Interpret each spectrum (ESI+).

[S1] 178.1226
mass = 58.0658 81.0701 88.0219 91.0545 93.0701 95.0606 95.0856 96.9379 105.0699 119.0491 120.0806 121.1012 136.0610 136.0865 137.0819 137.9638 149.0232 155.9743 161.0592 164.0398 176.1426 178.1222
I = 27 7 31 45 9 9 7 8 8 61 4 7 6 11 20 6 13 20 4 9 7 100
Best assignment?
Likely formula C11H15NO ([M+H]+, ion C11H16NO+). tR 3.4 min.
Peak formulas, by exact mass: 178.1222: C11H16NO+ (precursor); 121.1012: C9H13+; 120.0806: C8H10N+; 119.0491: C8H7O+; 105.0699: C8H9+; 95.0856: C7H11+; 93.0701: C7H9+; 91.0545: C7H7+; 81.0701: C6H9+; 58.0658: C3H8N+

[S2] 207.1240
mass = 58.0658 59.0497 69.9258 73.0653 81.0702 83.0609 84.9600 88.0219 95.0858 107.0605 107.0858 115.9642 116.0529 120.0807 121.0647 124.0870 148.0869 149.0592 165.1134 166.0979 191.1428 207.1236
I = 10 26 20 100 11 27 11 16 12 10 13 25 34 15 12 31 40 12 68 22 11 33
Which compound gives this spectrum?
Composition C10H15N4O+; not identified further. tR 3.4 min.
Peak formulas, by exact mass: 207.1236: C10H15N4O+ (precursor); 166.0979: C8H12N3O+; 165.1134: C8H13N4+; 149.0592: C7H7N3O+•; 148.0869: C8H10N3+; 124.0870: C6H10N3+; 121.0647: C8H9O+; 120.0807: C8H10N+; 107.0858: C8H11+; 107.0605: C6H7N2+; 95.0858: C7H11+; 83.0609: C4H7N2+; 81.0702: C6H9+; 73.0653: C4H9O+; 59.0497: C3H7O+; 58.0658: C3H8N+

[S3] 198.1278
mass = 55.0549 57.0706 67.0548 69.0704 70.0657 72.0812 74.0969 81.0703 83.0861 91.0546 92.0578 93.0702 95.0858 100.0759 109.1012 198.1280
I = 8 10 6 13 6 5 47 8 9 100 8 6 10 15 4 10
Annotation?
Composition C14H16N+; not identified further. tR 3.4 min.
Peak formulas, by exact mass: 198.1280: C14H16N+ (precursor); 109.1012: C8H13+; 95.0858: C7H11+; 93.0702: C7H9+; 91.0546: C7H7+; 83.0861: C6H11+; 81.0703: C6H9+; 72.0812: C4H10N+; 70.0657: C4H8N+; 69.0704: C5H9+; 67.0548: C5H7+; 57.0706: C4H9+; 55.0549: C4H7+

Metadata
Mass spectrometer: Q Exactive Plus
Study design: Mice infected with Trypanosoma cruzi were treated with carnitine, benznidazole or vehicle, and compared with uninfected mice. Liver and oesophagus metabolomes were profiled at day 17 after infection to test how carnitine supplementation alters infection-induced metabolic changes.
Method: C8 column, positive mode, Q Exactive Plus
Run type: pooled QC
Project: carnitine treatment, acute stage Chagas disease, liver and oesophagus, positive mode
